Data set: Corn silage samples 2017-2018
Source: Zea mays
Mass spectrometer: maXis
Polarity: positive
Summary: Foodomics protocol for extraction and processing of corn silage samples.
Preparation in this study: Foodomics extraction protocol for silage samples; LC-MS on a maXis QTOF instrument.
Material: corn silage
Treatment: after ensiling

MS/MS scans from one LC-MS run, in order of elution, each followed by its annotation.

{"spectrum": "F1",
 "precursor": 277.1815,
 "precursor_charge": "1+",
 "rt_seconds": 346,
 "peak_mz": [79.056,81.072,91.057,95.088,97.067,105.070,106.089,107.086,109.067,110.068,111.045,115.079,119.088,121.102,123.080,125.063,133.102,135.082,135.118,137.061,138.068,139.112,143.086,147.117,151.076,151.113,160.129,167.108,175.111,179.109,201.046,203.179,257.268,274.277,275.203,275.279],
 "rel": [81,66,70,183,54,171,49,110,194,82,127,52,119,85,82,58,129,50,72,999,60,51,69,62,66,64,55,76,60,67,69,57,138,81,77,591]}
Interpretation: Ion formula C17H25O3+; adduct and structure open. Estimated probability 1.00.
Peaks:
  m/z 79.056 C6H7+ loss of C11H18O3
  m/z 81.072 C6H9+ loss of C11H16O3
  m/z 97.067 C6H9O+ loss of C11H16O2
  m/z 105.070 C8H9+ loss of C9H16O3
  m/z 107.086 C8H11+ loss of C9H14O3
  m/z 109.067 C7H9O+ loss of C10H16O2
  m/z 111.045 C6H7O2+ loss of C11H18O
  m/z 119.088 C9H11+ loss of C8H14O3
  m/z 121.102 C9H13+ loss of C8H12O3
  m/z 133.102 C10H13+ loss of C7H12O3
  m/z 135.082 C9H11O+ loss of C8H14O2
  m/z 135.118 C10H15+ loss of C7H10O3
  m/z 137.061 C8H9O2+ loss of C9H16O
  m/z 143.086 C11H11+ loss of C6H14O3
  m/z 151.076 C9H11O2+ loss of C8H14O
  m/z 151.113 C10H15O+ loss of C7H10O2
  m/z 167.108 C10H15O2+ loss of C7H10O
  m/z 179.109 C11H15O2+ loss of C6H10O

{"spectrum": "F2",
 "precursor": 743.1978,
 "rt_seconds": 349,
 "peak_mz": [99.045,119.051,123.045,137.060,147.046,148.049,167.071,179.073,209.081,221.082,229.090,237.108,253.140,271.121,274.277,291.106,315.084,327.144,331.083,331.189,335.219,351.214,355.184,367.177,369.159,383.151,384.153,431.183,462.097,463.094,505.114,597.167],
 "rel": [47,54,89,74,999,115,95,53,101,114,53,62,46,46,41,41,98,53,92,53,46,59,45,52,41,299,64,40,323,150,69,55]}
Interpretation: No annotation.

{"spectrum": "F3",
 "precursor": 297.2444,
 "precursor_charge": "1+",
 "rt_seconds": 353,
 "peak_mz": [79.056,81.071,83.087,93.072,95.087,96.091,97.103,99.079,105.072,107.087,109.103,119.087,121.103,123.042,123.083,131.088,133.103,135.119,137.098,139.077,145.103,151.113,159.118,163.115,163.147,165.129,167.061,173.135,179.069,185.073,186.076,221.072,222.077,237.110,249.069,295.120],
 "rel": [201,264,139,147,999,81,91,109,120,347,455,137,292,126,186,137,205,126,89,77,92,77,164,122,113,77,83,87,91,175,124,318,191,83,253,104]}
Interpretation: Ion formula C18H33O3+; adduct and structure open. Estimated probability 0.98.
Peaks:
  m/z 79.056 C6H7+
  m/z 81.071 C6H9+
  m/z 83.087 C6H11+
  m/z 95.087 C7H11+
  m/z 97.103 C7H13+
  m/z 107.087 C8H11+ loss of C10H22O3
  m/z 109.103 C8H13+ loss of C10H20O3
  m/z 119.087 C9H11+ loss of C9H22O3
  m/z 121.103 C9H13+ loss of C9H20O3
  m/z 123.083 C8H11O+ loss of C10H22O2
  m/z 133.103 C10H13+ loss of C8H20O3
  m/z 135.119 C10H15+ loss of C8H18O3
  m/z 137.098 C9H13O+ loss of C9H20O2
  m/z 139.077 C8H11O2+ loss of C10H22O
  m/z 145.103 C11H13+ loss of C7H20O3
  m/z 151.113 C10H15O+ loss of C8H18O2
  m/z 159.118 C12H15+ loss of C6H18O3
  m/z 165.129 C11H17O+ loss of C7H16O2

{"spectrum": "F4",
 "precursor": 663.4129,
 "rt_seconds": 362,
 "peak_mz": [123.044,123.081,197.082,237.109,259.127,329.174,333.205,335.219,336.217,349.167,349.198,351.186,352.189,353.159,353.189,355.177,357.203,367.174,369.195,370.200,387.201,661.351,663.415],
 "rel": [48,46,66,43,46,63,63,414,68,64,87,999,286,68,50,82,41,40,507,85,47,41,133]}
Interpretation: Unassigned.

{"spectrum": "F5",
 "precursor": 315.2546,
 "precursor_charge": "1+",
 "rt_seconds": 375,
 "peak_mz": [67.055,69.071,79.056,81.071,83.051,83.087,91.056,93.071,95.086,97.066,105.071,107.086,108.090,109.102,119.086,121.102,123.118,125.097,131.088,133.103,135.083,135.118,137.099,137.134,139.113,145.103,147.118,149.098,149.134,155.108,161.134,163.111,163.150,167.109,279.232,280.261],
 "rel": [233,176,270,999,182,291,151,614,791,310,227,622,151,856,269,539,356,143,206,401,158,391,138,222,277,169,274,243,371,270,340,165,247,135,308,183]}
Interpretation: C18H35O4+; most likely C18H34O4 as [M+H]+. No structure assigned. Estimated probability 0.88.
Peaks:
  m/z 67.055 C5H7+
  m/z 69.071 C5H9+
  m/z 79.056 C6H7+
  m/z 81.071 C6H9+
  m/z 83.051 C5H7O+
  m/z 83.087 C6H11+
  m/z 91.056 C7H7+
  m/z 93.071 C7H9+
  m/z 95.086 C7H11+
  m/z 97.066 C6H9O+
  m/z 105.071 C8H9+
  m/z 107.086 C8H11+
  m/z 109.102 C8H13+
  m/z 119.086 C9H11+ loss of C9H24O4
  m/z 121.102 C9H13+ loss of C9H22O4
  m/z 123.118 C9H15+ loss of C9H20O4
  m/z 125.097 C8H13O+ loss of C10H22O3
  m/z 131.088 C10H11+ loss of C8H24O4
  m/z 133.103 C10H13+ loss of C8H22O4
  m/z 135.083 C9H11O+ loss of C9H24O3
  m/z 135.118 C10H15+ loss of C8H20O4
  m/z 137.134 C10H17+ loss of C8H18O4
  m/z 139.113 C9H15O+ loss of C9H20O3
  m/z 145.103 C11H13+ loss of C7H22O4
  m/z 147.118 C11H15+ loss of C7H20O4
  m/z 149.098 C10H13O+ loss of C8H22O3
  m/z 149.134 C11H17+ loss of C7H18O4
  m/z 155.108 C9H15O2+ loss of C9H20O2
  m/z 161.134 C12H17+ loss of C6H18O4
  m/z 163.150 C12H19+ loss of C6H16O4
  m/z 167.109 C10H15O2+ loss of C8H20O2
Chance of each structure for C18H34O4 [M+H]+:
  0.11 18-hydroxy-(9,10)-epoxy-octadecanoate, O=C(O)CCCCCCCC1OC1CCCCCCCCO
  0.89 other

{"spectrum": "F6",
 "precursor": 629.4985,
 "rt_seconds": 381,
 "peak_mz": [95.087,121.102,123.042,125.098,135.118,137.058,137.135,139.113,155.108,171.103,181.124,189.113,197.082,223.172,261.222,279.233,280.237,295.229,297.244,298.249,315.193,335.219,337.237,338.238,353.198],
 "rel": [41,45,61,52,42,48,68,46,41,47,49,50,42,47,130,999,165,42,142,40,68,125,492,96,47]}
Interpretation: Not annotated.

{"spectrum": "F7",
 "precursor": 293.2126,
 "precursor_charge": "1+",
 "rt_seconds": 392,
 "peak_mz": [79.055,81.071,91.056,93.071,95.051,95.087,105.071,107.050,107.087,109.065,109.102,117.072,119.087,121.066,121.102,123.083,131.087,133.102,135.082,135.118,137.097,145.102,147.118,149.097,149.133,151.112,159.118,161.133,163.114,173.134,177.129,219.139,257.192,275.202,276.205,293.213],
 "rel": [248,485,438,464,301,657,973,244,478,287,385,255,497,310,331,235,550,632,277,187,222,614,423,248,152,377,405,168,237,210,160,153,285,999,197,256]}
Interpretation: C18H29O3+; most likely C18H28O3 as [M+H]+. No structure assigned. Estimated probability 0.82.
Peaks:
  m/z 79.055 C6H7+
  m/z 81.071 C6H9+
  m/z 91.056 C7H7+
  m/z 93.071 C7H9+
  m/z 95.051 C6H7O+ loss of C12H22O2
  m/z 95.087 C7H11+ loss of C11H18O3
  m/z 105.071 C8H9+ loss of C10H20O3
  m/z 107.050 C7H7O+ loss of C11H22O2
  m/z 107.087 C8H11+ loss of C10H18O3
  m/z 109.065 C7H9O+ loss of C11H20O2
  m/z 109.102 C8H13+ loss of C10H16O3
  m/z 117.072 C9H9+ loss of C9H20O3
  m/z 119.087 C9H11+ loss of C9H18O3
  m/z 121.066 C8H9O+ loss of C10H20O2
  m/z 121.102 C9H13+ loss of C9H16O3
  m/z 123.083 C8H11O+ loss of C10H18O2
  m/z 131.087 C10H11+ loss of C8H18O3
  m/z 133.102 C10H13+ loss of C8H16O3
  m/z 135.082 C9H11O+ loss of C9H18O2
  m/z 135.118 C10H15+ loss of C8H14O3
  m/z 137.097 C9H13O+ loss of C9H16O2
  m/z 145.102 C11H13+ loss of C7H16O3
  m/z 147.118 C11H15+ loss of C7H14O3
  m/z 149.097 C10H13O+ loss of C8H16O2
  m/z 149.133 C11H17+ loss of C7H12O3
  m/z 151.112 C10H15O+ loss of C8H14O2
  m/z 159.118 C12H15+ loss of C6H14O3
  m/z 161.133 C12H17+ loss of C6H12O3
  m/z 163.114 C11H15O+ loss of C7H14O2
  m/z 173.134 C13H17+ loss of C5H12O3
  m/z 177.129 C12H17O+ loss of C6H12O2
  m/z 219.139 C14H19O2+ loss of C4H10O
  m/z 257.192 C18H25O+ loss of 2 H2O
  m/z 275.202 C18H27O2+ loss of H2O
  m/z 293.213 C18H29O3+ precursor
Chance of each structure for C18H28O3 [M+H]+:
  0.11 10-OPDA, CCC=CCC1C=CC(=O)C1CCCCCCCC(=O)O
  0.11 8-[3-oxo-2-[(E)-pent-2-enyl]cyclopenten-1-yl]octanoic acid, CCC=CCC1=C(CCCCCCCC(=O)O)CCC1=O
  0.78 other

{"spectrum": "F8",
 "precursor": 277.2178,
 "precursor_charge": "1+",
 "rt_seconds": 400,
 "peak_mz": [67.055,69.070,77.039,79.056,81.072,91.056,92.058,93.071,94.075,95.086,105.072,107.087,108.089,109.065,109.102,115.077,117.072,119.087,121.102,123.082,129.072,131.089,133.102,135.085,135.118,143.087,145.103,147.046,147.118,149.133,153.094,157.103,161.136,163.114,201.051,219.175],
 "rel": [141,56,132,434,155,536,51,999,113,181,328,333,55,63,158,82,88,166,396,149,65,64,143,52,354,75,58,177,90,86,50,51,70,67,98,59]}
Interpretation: Ion formula C18H29O2+; adduct and structure open. Class: Fatty Acyls. Estimated probability 1.00.
Peaks:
  m/z 67.055 C5H7+
  m/z 69.070 C5H9+
  m/z 77.039 C6H5+
  m/z 79.056 C6H7+ loss of C12H22O2
  m/z 91.056 C7H7+ loss of C11H22O2
  m/z 93.071 C7H9+ loss of C11H20O2
  m/z 95.086 C7H11+ loss of C11H18O2
  m/z 107.087 C8H11+ loss of C10H18O2
  m/z 109.065 C7H9O+ loss of C11H20O
  m/z 109.102 C8H13+ loss of C10H16O2
  m/z 115.077 C6H11O2+ loss of C12H18
  m/z 117.072 C9H9+ loss of C9H20O2
  m/z 119.087 C9H11+ loss of C9H18O2
  m/z 121.102 C9H13+ loss of C9H16O2
  m/z 123.082 C8H11O+ loss of C10H18O
  m/z 129.072 C10H9+ loss of C8H20O2
  m/z 133.102 C10H13+ loss of C8H16O2
  m/z 135.118 C10H15+ loss of C8H14O2
  m/z 143.087 C11H11+ loss of C7H18O2
  m/z 145.103 C11H13+ loss of C7H16O2
  m/z 147.118 C11H15+ loss of C7H14O2
  m/z 149.133 C11H17+ loss of C7H12O2
  m/z 163.114 C11H15O+ loss of C7H14O
  m/z 219.175 C15H23O+ loss of C3H6O

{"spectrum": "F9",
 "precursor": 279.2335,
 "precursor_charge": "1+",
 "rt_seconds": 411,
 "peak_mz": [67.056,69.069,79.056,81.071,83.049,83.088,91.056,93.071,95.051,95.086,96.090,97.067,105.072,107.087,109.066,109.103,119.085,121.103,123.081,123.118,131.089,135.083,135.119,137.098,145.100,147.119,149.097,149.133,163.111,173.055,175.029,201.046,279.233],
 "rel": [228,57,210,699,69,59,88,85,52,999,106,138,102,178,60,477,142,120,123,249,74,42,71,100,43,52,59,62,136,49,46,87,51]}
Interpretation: Ion formula C18H31O2+; adduct and structure open. Estimated probability 1.00.
Peaks:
  m/z 67.056 C5H7+
  m/z 79.056 C6H7+
  m/z 81.071 C6H9+ loss of C12H22O2
  m/z 83.049 C5H7O+ loss of C13H24O
  m/z 91.056 C7H7+ loss of C11H24O2
  m/z 93.071 C7H9+ loss of C11H22O2
  m/z 95.051 C6H7O+ loss of C12H24O
  m/z 95.086 C7H11+ loss of C11H20O2
  m/z 105.072 C8H9+ loss of C10H22O2
  m/z 107.087 C8H11+ loss of C10H20O2
  m/z 109.066 C7H9O+ loss of C11H22O
  m/z 109.103 C8H13+ loss of C10H18O2
  m/z 119.085 C9H11+ loss of C9H20O2
  m/z 121.103 C9H13+ loss of C9H18O2
  m/z 123.081 C8H11O+ loss of C10H20O
  m/z 123.118 C9H15+ loss of C9H16O2
  m/z 135.083 C9H11O+ loss of C9H20O
  m/z 135.119 C10H15+ loss of C8H16O2
  m/z 137.098 C9H13O+ loss of C9H18O
  m/z 147.119 C11H15+ loss of C7H16O2
  m/z 149.097 C10H13O+ loss of C8H18O
  m/z 149.133 C11H17+ loss of C7H14O2
  m/z 279.233 C18H31O2+ precursor

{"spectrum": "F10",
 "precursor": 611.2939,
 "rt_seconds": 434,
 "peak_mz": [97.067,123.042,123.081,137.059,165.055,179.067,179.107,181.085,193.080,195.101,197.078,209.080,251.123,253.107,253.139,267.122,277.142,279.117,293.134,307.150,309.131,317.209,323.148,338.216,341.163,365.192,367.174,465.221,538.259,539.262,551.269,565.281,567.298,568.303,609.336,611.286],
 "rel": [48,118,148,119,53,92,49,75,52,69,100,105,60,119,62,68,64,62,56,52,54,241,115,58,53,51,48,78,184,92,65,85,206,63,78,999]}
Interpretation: No confident match or formula.

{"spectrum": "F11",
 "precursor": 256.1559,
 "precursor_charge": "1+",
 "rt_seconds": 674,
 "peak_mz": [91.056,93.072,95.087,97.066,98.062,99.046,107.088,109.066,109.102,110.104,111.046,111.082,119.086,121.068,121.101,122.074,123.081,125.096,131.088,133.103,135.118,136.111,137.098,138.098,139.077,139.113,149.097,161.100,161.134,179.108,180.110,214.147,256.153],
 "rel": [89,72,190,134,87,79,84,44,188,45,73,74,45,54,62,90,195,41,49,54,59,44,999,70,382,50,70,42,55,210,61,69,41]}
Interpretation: Ion formula C13H22NO4+; adduct and structure open. Estimated probability 0.97.
Peaks:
  m/z 91.056 C7H7+ loss of C6H15NO4
  m/z 93.072 C7H9+ loss of C6H13NO4
  m/z 95.087 C7H11+ loss of C6H11NO4
  m/z 97.066 C6H9O+ loss of C7H13NO3
  m/z 98.062 C5H8NO+ loss of C8H14O3
  m/z 99.046 C5H7O2+ loss of C8H15NO2
  m/z 109.066 C7H9O+ loss of C6H13NO3
  m/z 109.102 C8H13+ loss of C5H9NO4
  m/z 111.046 C6H7O2+ loss of C7H15NO2
  m/z 111.082 C7H11O+ loss of C6H11NO3
  m/z 119.086 C9H11+ loss of C4H11NO4
  m/z 123.081 C8H11O+ loss of C5H11NO3
  m/z 125.096 C8H13O+ loss of C5H9NO3
  m/z 133.103 C10H13+ loss of C3H9NO4
  m/z 135.118 C10H15+ loss of C3H7NO4
  m/z 137.098 C9H13O+ loss of C4H9NO3
  m/z 139.077 C8H11O2+ loss of C5H11NO2
  m/z 139.113 C9H15O+ loss of C4H7NO3
  m/z 149.097 C10H13O+ loss of C3H9NO3
  m/z 161.134 C12H17+ loss of CH5NO4
  m/z 179.108 C11H15O2+ loss of C2H7NO2
  m/z 214.147 C11H20NO3+ loss of C2H2O

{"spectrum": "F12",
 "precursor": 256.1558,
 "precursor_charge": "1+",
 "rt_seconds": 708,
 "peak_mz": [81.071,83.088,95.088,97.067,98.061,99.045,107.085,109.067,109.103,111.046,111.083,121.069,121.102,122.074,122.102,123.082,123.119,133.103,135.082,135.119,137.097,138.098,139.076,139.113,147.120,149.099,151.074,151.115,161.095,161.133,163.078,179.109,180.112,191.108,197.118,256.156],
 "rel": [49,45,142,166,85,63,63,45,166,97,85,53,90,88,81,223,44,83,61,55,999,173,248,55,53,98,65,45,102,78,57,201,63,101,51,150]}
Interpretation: Ion formula C13H22NO4+; adduct and structure open. Estimated probability 0.97.
Peaks:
  m/z 81.071 C6H9+ loss of C7H13NO4
  m/z 83.088 C6H11+ loss of C7H11NO4
  m/z 97.067 C6H9O+ loss of C7H13NO3
  m/z 98.061 C5H8NO+ loss of C8H14O3
  m/z 99.045 C5H7O2+ loss of C8H15NO2
  m/z 109.067 C7H9O+ loss of C6H13NO3
  m/z 109.103 C8H13+ loss of C5H9NO4
  m/z 111.046 C6H7O2+ loss of C7H15NO2
  m/z 121.102 C9H13+ loss of C4H9NO4
  m/z 123.082 C8H11O+ loss of C5H11NO3
  m/z 123.119 C9H15+ loss of C4H7NO4
  m/z 133.103 C10H13+ loss of C3H9NO4
  m/z 135.082 C9H11O+ loss of C4H11NO3
  m/z 135.119 C10H15+ loss of C3H7NO4
  m/z 137.097 C9H13O+ loss of C4H9NO3
  m/z 139.076 C8H11O2+ loss of C5H11NO2
  m/z 139.113 C9H15O+ loss of C4H7NO3
  m/z 161.133 C12H17+ loss of CH5NO4
  m/z 163.078 C10H11O2+ loss of C3H11NO2
  m/z 179.109 C11H15O2+ loss of C2H7NO2
  m/z 191.108 C12H15O2+ loss of CH7NO2
  m/z 197.118 C11H17O3+ loss of C2H5NO
  m/z 256.156 C13H22NO4+ precursor

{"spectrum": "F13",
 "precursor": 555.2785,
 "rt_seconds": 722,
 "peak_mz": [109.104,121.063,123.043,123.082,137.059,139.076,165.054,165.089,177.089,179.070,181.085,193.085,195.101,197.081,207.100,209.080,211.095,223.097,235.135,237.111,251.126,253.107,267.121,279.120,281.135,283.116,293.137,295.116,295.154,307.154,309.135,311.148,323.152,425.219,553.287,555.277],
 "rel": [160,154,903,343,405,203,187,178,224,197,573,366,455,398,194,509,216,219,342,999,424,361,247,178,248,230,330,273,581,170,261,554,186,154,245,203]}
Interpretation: No annotation.

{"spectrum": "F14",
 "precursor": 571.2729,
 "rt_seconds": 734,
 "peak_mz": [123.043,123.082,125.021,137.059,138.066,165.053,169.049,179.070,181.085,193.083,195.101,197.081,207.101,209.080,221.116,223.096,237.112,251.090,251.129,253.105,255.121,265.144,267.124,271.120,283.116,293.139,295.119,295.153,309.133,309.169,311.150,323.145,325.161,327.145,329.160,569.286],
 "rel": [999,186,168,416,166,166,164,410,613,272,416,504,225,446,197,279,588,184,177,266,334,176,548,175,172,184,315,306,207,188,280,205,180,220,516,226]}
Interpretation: Unassigned.

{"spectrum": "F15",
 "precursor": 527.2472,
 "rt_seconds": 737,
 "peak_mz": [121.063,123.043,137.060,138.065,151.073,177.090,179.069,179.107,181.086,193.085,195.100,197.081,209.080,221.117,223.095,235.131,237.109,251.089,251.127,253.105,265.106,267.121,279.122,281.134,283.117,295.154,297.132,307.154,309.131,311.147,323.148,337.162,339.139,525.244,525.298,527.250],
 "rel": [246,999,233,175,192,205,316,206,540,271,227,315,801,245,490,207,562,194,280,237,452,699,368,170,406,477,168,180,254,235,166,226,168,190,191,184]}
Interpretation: Unknown.

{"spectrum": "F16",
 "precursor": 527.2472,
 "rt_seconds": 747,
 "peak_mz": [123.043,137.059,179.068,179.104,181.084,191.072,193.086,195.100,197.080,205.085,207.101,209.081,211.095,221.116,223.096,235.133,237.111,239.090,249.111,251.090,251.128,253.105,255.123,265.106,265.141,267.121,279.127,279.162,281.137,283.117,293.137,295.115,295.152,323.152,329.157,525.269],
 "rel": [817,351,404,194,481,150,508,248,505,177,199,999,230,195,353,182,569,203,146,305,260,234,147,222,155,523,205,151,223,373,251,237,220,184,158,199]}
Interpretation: Unassigned.

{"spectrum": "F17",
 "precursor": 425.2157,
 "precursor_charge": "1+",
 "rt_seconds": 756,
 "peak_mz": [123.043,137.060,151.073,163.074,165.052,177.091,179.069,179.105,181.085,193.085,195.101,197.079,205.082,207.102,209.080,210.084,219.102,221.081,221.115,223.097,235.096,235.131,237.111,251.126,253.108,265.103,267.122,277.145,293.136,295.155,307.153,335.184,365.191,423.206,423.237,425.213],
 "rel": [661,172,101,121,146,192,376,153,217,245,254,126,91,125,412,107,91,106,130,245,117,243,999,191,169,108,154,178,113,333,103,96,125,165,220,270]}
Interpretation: C20H34NaO8+; most likely C20H34O8 as [M+Na]+. No structure assigned. Estimated probability 0.90.
Peaks:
  m/z 123.043 C5H8NaO2+
  m/z 151.073 C7H12NaO2+
  m/z 163.074 C8H12NaO2+
  m/z 177.091 C9H14NaO2+
  m/z 179.069 C8H12NaO3+
  m/z 179.105 C9H16NaO2+
  m/z 181.085 C8H14NaO3+
  m/z 193.085 C9H14NaO3+
  m/z 195.101 C9H16NaO3+
  m/z 197.079 C8H14NaO4+
  m/z 209.080 C9H14NaO4+
  m/z 219.102 C11H16NaO3+
  m/z 221.081 C10H14NaO4+
  m/z 223.097 C10H16NaO4+
  m/z 235.096 C11H16NaO4+ loss of C9H18O4
  m/z 235.131 C12H20NaO3+ loss of C8H14O5
  m/z 237.111 C11H18NaO4+ loss of C9H16O4
  m/z 251.126 C12H20NaO4+ loss of C8H14O4
  m/z 267.122 C12H20NaO5+ loss of C8H14O3
  m/z 277.145 C14H22NaO4+ loss of C6H12O4
  m/z 307.153 C15H24NaO5+ loss of C5H10O3
  m/z 335.184 C17H28NaO5+ loss of C3H6O3

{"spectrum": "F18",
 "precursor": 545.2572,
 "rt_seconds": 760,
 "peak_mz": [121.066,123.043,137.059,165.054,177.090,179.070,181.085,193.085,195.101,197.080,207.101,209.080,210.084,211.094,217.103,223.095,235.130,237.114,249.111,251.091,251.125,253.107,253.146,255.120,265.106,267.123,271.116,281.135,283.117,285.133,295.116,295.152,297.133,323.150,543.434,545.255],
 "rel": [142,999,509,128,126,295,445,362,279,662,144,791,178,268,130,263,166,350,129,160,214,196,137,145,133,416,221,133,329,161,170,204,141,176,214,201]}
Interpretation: No annotation.
